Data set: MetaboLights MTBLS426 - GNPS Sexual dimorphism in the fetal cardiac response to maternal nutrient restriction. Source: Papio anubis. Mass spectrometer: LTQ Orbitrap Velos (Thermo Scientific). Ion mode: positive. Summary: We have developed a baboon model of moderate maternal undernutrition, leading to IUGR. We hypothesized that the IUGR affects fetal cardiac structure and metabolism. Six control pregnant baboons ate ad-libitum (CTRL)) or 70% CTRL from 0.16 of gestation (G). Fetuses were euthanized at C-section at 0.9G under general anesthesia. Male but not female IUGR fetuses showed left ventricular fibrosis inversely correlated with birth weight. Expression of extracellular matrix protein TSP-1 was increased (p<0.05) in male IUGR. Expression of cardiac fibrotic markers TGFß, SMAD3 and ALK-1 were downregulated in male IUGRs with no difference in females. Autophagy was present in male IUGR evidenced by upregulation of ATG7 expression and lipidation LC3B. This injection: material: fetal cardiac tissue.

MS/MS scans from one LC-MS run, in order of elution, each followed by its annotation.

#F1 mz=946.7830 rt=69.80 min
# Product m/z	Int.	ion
293.236	0.03
311.269	0.05
313.280	0.09
341.368	0.08
599.639	0.22
601.626	1.00	C42H81O+
603.659	0.12
623.628	0.21
625.635	0.39
627.621	0.22
645.590	0.09
647.615	0.05	C46H79O+
649.653	0.04
651.649	0.06
673.629	0.16	C48H81O+
911.873	0.05
929.865	0.58
Call: The ion is C61H104NO6+. Class: Glycerolipids.

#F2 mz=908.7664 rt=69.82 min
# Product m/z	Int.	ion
91.054	0.10	C7H7+
93.069	0.09	C7H9+
95.085	0.22	C7H11+
97.101	0.08	C7H13+
105.070	0.08	C8H9+
109.101	0.16	C8H13+
117.070	0.08	C9H9+
119.085	0.09	C9H11+
121.101	0.14	C9H13+
123.117	0.08	C9H15+
131.085	0.13	C10H11+
133.101	0.08	C10H13+
135.117	0.13	C10H15+
145.101	0.10	C11H13+
159.117	0.08	C12H15+
293.226	0.09	C22H29+
563.503	1.00	C36H67O4+
609.488	0.13	C40H65O4+
623.504	0.14	C41H67O4+
635.503	0.13	C42H67O4+
649.518	0.12	C43H69O4+
908.764	0.16	C58H102NO6+ precursor
Call: [M+NH4]+ of TG 55:7, C58H98O6 (rule-based lipid annotation).

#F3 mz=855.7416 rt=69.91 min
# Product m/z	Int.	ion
95.085	0.24	C7H11+
97.101	0.07	C7H13+
109.101	0.14	C8H13+
121.101	0.07	C9H13+
123.117	0.09	C9H15+
135.117	0.07	C10H15+
239.237	0.07	C16H31O+
261.222	0.06	C18H29O+
313.274	0.28	C19H37O3+
314.277	0.07
525.467	0.33	C36H61O2+
526.470	0.16
543.478	0.41	C36H63O3+
544.481	0.21	C36H64O3+•
599.504	1.00	C39H67O4+
600.508	0.53	C39H68O4+•
601.512	0.10
615.498	0.08	C39H67O5+
617.514	0.15	C39H69O5+
618.518	0.08
837.734	0.06	C55H97O5+ loss of H2O
855.745	0.74	C55H99O6+ precursor
Call: C55H99O6+; most likely C55H98O6 as [M+H]+. No structure assigned.
